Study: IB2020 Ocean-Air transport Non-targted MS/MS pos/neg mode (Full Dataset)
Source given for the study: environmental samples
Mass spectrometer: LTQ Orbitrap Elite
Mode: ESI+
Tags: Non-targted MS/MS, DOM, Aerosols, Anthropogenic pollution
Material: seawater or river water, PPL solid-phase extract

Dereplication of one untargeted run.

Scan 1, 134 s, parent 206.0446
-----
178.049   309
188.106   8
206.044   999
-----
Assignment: Composition C10H8NO4+; not identified further. (p = 1.00).
Ranked candidates for C10H7NO4 [M+H]+: xanthurenic acid, O=C(O)c1cc(O)c2cccc(O)c2n1 0.16; something else 0.84
Fragment ions: 178.049 C9H8NO3+ (CO lost); 206.044 precursor

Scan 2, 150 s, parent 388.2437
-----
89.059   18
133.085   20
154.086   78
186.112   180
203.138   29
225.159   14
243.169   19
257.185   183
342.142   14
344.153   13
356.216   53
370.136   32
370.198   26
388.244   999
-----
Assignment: Composition C18H34N3O6+; not identified further. (p = 0.99).
Fragment ions: 89.059 C4H9O2+; 133.085 C6H13O3+; 154.086 C8H12NO2+; 186.112 C9H16NO3+; 203.138 C9H19N2O3+; 225.159 C12H21N2O2+; 243.169 C12H23N2O3+; 257.185 C13H25N2O3+; 356.216 C17H30N3O5+ (CH4O lost); 388.244 precursor

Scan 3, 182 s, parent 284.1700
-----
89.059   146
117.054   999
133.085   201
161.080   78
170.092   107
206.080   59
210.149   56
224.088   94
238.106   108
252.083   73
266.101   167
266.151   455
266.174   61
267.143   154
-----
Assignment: Ion C11H26NO7+, likely [M+NH4]+ of C11H22O7; structure open. (p = 0.97).
Fragment ions: 89.059 C4H9O2+; 117.054 C5H9O3+; 133.085 C6H13O3+; 267.143 C11H23O7+ (NH3 lost)

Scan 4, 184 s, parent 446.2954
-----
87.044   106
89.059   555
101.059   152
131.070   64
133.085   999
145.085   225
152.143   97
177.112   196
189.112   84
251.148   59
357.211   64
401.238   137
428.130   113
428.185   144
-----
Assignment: Ion C19H44NO10+, likely [M+NH4]+ of C19H40O10; structure open. (p = 0.93).
Fragment ions: 87.044 C4H7O2+; 89.059 C4H9O2+; 101.059 C5H9O2+; 131.070 C6H11O3+; 133.085 C6H13O3+; 145.085 C7H13O3+; 152.143 C10H18N+; 177.112 C8H17O4+; 189.112 C9H17O4+; 357.211 C15H33O9+ (C4H11NO lost)

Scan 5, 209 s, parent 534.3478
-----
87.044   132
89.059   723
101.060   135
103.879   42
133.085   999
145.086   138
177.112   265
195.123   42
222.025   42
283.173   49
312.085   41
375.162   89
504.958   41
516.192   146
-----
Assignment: Ion C23H52NO12+, likely [M+NH4]+ of C23H48O12; structure open. (p = 0.93).
Ranked candidates for C23H48O12 [M+NH4]+: COCCOCCOCCOCCOCCOCCOCCOCCOCCOCCOCCO 0.17; CC(O)COCCOCCOCCOCCOCCOCCOCCOCCOCCOCCO 0.08; something else 0.75
Fragment ions: 87.044 C4H7O2+; 89.059 C4H9O2+; 101.060 C5H9O2+; 133.085 C6H13O3+; 145.086 C7H13O3+; 177.112 C8H17O4+; 195.123 C8H19O5+; 283.173 C12H27O7+

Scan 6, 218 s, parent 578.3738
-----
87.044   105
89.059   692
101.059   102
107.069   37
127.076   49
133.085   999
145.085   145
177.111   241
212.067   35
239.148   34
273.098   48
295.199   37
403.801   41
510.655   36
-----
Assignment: Ion C25H56NO13+, likely [M+NH4]+ of C25H52O13; structure open. (p = 0.94).
Ranked candidates for C25H52O13 [M+NH4]+: COCCOCCOCCOCCOCCOCCOCCOCCOCCOCCOCCOCCO 0.19; CC(O)COCCOCCOCCOCCOCCOCCOCCOCCOCCOCCOCCO 0.11; something else 0.70
Fragment ions: 87.044 C4H7O2+; 89.059 C4H9O2+; 101.059 C5H9O2+; 127.076 C7H11O2+; 133.085 C6H13O3+; 145.085 C7H13O3+; 177.111 C8H17O4+

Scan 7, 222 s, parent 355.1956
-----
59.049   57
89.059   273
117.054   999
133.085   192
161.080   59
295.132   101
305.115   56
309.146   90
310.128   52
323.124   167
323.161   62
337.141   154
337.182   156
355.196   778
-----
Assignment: Ion C15H31O9+, likely [M+H]+ of C15H30O9; structure open. (p = 0.95).
Ranked candidates for C15H30O9 [M+H]+: COC(=O)COCCOCCOCCOCCOCCOCCO 0.38; O=C(O)CCOCCOCCOCCOCCOCCOCCO 0.13; something else 0.49
Fragment ions: 59.049 C3H7O+; 89.059 C4H9O2+; 117.054 C5H9O3+; 133.085 C6H13O3+; 161.080 C7H13O4+; 355.196 precursor

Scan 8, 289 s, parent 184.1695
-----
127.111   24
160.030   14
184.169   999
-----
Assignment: Composition C11H22NO+; not identified further. (p = 1.00).
Ranked candidates: N-(2-hydroxypropyl)octanamide, CCCCCCCC(=O)NCC(C)O as [M+H-H2O]+ 0.05; N-cyclopropyloctanamide, CCCCCCCC(=O)NC1CC1 as [M+H]+ 0.04; N-(3-hydroxypropyl)octanamide, CCCCCCCC(=O)NCCCO as [M+H-H2O]+ (in silico) 0.03; something else 0.88
Fragment ions: 127.111 C8H15O+ (C3H7N lost); 184.169 precursor

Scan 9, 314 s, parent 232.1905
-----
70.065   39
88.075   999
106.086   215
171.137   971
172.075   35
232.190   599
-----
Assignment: Ion C12H26NO3+, likely [M+H]+ of C12H25NO3; structure open. (p = 1.00).
Ranked candidates for C12H25NO3 [M+H]+: N,N-bis(2-hydroxyethyl)octanamide, CCCCCCCC(=O)N(CCO)CCO 0.41; 2-(2-hydroxyethylamino)ethyl octanoate, CCCCCCCC(=O)OCCNCCO 0.20; something else 0.39
Fragment ions: 88.075 C4H10NO+; 106.086 C4H12NO2+; 171.137 C10H19O2+ (C2H7NO lost); 232.190 precursor

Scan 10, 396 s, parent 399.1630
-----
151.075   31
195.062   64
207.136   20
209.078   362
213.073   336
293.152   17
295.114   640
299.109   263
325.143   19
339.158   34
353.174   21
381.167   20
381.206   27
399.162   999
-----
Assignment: Ion C17H28NaO9+, likely [M+Na]+ of C17H28O9; structure open. (p = 0.97).
Ranked candidates for C17H28O9 [M+Na]+: COC(=O)CC(C)OC(=O)CC(C)OC(=O)CC(C)OC(=O)CC(C)O (in silico) 0.20; something else 0.80
Fragment ions: 151.075 C9H11O2+; 195.062 C8H12NaO4+; 209.078 C9H14NaO4+; 213.073 C8H14NaO5+; 295.114 C13H20NaO6+; 299.109 C12H20NaO7+; 399.162 precursor

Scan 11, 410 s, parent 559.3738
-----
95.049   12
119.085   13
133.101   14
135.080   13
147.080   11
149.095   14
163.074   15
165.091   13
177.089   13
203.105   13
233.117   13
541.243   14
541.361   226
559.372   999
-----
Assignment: Ion formula probably C32H51N2O6+. (p = 0.84).
Fragment ions: 95.049 C6H7O+; 119.085 C9H11+; 133.101 C10H13+; 135.080 C9H11O+; 147.080 C10H11O+; 149.095 C10H13O+; 163.074 C10H11O2+; 165.091 C10H13O2+; 177.089 C11H13O2+; 203.105 C13H15O2+; 233.117 C14H17O3+; 541.361 C32H49N2O5+ (H2O lost); 559.372 precursor

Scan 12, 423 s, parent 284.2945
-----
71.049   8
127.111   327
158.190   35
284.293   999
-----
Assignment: Composition C18H38NO+; not identified further. (p = 1.00).
Fragment ions: 127.111 C8H15O+; 158.190 C10H24N+; 284.293 precursor

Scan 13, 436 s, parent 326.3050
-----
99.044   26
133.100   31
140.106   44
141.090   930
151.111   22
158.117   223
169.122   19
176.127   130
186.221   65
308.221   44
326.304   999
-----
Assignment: Composition C20H40NO2+; not identified further. (p = 1.00).
Fragment ions: 140.106 C8H14NO+; 141.090 C8H13O2+; 158.117 C8H16NO2+; 186.221 C12H28N+; 326.304 precursor

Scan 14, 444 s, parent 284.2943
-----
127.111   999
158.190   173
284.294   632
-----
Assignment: Composition C18H38NO+; not identified further. (p = 0.99).
Fragment ions: 127.111 C8H15O+; 158.190 C10H24N+; 284.294 precursor

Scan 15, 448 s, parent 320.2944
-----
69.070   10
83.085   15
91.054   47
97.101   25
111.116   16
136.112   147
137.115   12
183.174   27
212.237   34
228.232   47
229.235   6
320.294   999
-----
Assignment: Composition C21H38NO+; not identified further. Class: Benzene and substituted derivatives. (p = 1.00).
Fragment ions: 69.070 C5H9+; 83.085 C6H11+; 91.054 C7H7+; 97.101 C7H13+; 111.116 C8H15+; 136.112 C9H14N+; 183.174 C12H23O+; 212.237 C14H30N+; 228.232 C14H30NO+ (C7H8 lost); 320.294 precursor

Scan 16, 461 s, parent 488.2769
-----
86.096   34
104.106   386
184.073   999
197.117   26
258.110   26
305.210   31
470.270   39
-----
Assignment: Level 3: LPC 16:4 | C24H42NO7P | [M+H]+.
Fragment ions: 104.106 C5H14NO+; 184.073 C5H15NO4P+

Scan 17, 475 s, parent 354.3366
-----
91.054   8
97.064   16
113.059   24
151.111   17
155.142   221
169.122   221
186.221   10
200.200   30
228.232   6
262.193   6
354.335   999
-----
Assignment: Composition C22H44NO2+; not identified further. (p = 0.99).
Fragment ions: 97.064 C6H9O+; 113.059 C6H9O2+; 151.111 C10H15O+; 155.142 C10H19O+; 169.122 C10H17O2+; 186.221 C12H28N+; 200.200 C12H26NO+; 354.335 precursor

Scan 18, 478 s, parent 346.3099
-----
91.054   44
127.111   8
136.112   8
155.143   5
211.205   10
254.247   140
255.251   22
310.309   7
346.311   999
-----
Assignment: Ion C23H40NO+, likely [M]+ of C23H40NO; structure open. (p = 0.86).
Ranked candidates for C23H40NO [M]+: CC(=O)CCCCCCCCCCCC[N+](C)(C)Cc1ccccc1 0.06; CCCCCCCCCCCC(=O)CC[N+](C)(C)Cc1ccccc1 (in silico) 0.04; CCCCCCCCC(=O)CCCCC[N+](C)(C)Cc1ccccc1 (in silico) 0.03; something else 0.87
Fragment ions: 91.054 C7H7+; 127.111 C8H15O+; 136.112 C9H14N+; 211.205 C14H27O+; 254.247 C16H32NO+ (C7H8 lost); 346.311 precursor

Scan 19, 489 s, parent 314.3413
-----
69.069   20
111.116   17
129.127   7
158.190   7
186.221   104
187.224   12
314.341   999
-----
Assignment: Ion C20H44NO+, likely [M]+ of C20H44NO; structure open. (p = 0.78).
Ranked candidates for C20H44NO [M]+: decyl-(8-hydroxyoctyl)-dimethylazanium, CCCCCCCCCC[N+](C)(C)CCCCCCCCO 0.17; something else 0.83
Fragment ions: 69.069 C5H9+; 111.116 C8H15+; 129.127 C8H17O+; 158.190 C10H24N+; 186.221 C12H28N+; 314.341 precursor

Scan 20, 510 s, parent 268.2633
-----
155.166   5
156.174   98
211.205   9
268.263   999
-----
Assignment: Composition C17H34NO+; not identified further. (p = 1.00).
Fragment ions: 156.174 C10H22N+; 211.205 C14H27O+ (C3H7N lost); 268.263 precursor

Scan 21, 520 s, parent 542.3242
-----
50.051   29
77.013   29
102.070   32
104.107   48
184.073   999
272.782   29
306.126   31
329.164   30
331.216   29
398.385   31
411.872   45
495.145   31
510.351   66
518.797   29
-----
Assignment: lysophosphatidylcholine; LPC 20:5; C28H48NO7P; [M+H]+.
Fragment ions: 104.107 C5H14NO+; 184.073 C5H15NO4P+

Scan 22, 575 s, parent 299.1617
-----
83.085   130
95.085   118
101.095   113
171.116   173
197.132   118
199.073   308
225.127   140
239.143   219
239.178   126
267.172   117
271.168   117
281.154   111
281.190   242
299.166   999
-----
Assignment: Composition C17H24NaO3+; not identified further. Another ion of the same compound would help confirm this. (p = 0.94).
Fragment ions: 83.085 C6H11+; 95.085 C7H11+; 101.095 C6H13O+; 171.116 C13H15+; 197.132 C15H17+; 199.073 C11H12NaO2+; 225.127 C16H17O+ (CH7NaO2 lost); 239.143 C17H19O+ (H5NaO2 lost)

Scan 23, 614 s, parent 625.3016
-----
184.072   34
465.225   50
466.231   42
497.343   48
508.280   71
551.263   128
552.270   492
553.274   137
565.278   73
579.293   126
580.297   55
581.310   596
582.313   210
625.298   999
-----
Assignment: Composition C36H41N4O6+; not identified further. (p = 0.96).
Ranked candidates for C36H40N4O6 [M+H]+: C=Cc1c(C)c2cc3nc(c(CC(=O)OC)c4nc(cc5[nH]c(cc1[nH]2)c(C)c5CC)C(C)=C4C(=O)O)C(CCC(=O)OC)C3C 0.40; C=Cc1c2[nH]c(c1C)C=c1[nH]c(c(C)c1CC(=O)O)=Cc1[nH]c(c(CCC(=O)OC)c1C)C=c1[nH]c(c(C)c1CCC(=O)OC)=C2 (in silico) 0.03; something else 0.57
Fragment ions: 466.231 C26H32N3O5+; 551.263 C33H35N4O4+ (C3H6O2 lost); 552.270 C33H36N4O4+•; 565.278 C34H37N4O4+ (C2H4O2 lost); 579.293 C35H39N4O4+ (CH2O2 lost); 581.310 C35H41N4O4+ (CO2 lost); 625.298 precursor

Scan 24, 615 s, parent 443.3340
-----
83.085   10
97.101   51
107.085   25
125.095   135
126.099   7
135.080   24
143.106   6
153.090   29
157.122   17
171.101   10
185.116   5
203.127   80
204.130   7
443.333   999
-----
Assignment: Ion C23H48NaO6+, likely [M+Na]+ of C23H48O6; structure open. Another ion of the same compound would help confirm this. (p = 0.90).
Fragment ions: 83.085 C6H11+; 97.101 C7H13+; 107.085 C8H11+; 125.095 C8H13O+; 135.080 C9H11O+; 143.106 C8H15O2+; 153.090 C9H13O2+; 157.122 C9H17O2+; 171.101 C9H15O3+; 203.127 C10H19O4+; 443.333 precursor

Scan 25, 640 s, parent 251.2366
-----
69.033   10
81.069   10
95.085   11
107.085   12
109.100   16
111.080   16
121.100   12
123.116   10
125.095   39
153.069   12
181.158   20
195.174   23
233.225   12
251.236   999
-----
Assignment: Composition C17H31O+; not identified further. (p = 1.00).
Fragment ions: 69.033 C4H5O+; 81.069 C6H9+; 95.085 C7H11+; 107.085 C8H11+; 109.100 C8H13+; 111.080 C7H11O+; 121.100 C9H13+; 123.116 C9H15+; 125.095 C8H13O+; 181.158 C12H21O+ (C5H10 lost); 195.174 C13H23O+ (C4H8 lost); 233.225 C17H29+ (H2O lost); 251.236 precursor

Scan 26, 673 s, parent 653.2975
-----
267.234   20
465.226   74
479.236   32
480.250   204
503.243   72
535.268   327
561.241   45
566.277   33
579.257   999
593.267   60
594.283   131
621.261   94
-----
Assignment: Ion C37H41N4O7+, likely [M+H]+ of C37H40N4O7; structure open. Class: Tetrapyrroles and derivatives. (p = 0.95).
Ranked candidates for C37H40N4O7 [M+H]+: C=Cc1c(C)c2cc3nc(c4c5nc(cc6[nH]c(cc1[nH]2)c(C)c6CC)C(C)=C5C(=O)OC4(OC)C(=O)OC)C(CCC(=O)OC)C3C 0.30; C=Cc1c2[nH]c(c1C)C=C1N=C(C(=C(O)C(=O)OC)C3=NC(=CC4=NC(=C2)C(C)=C4CC)C(C)=C3C(=O)OC)C(CCC(=O)OC)C1C 0.24; CCC1=C(C=O)c2cc3[nH]c(cc4nc(c5c6[nH]c(cc1n2)c(C)c6C(=O)C5(OC)C(=O)OC)C(CCC(=O)OC)C4C)c(C)c3CC (in silico) 0.03; something else 0.43
Fragment ions: 503.243 C32H31N4O2+; 579.257 C34H35N4O5+ (C3H6O2 lost)

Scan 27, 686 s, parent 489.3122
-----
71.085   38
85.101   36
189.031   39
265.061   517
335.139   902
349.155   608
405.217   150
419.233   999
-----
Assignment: Ion C29H46O4P+, likely [M+H]+ of C29H45O4P; structure open. (p = 0.93).
Fragment ions: 265.061 C13H14O4P+; 335.139 C18H24O4P+; 349.155 C19H26O4P+; 405.217 C23H34O4P+ (C6H12 lost); 419.233 C24H36O4P+ (C5H10 lost)

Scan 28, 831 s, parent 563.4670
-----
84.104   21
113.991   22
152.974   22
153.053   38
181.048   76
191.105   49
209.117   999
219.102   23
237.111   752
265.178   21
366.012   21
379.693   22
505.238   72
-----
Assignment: Ion C35H63O5+, likely [M+H]+ of C35H62O5; structure open. (p = 0.95).
Fragment ions: 181.048 C9H9O4+; 191.105 C12H15O2+; 209.117 C12H17O3+; 237.111 C13H17O4+
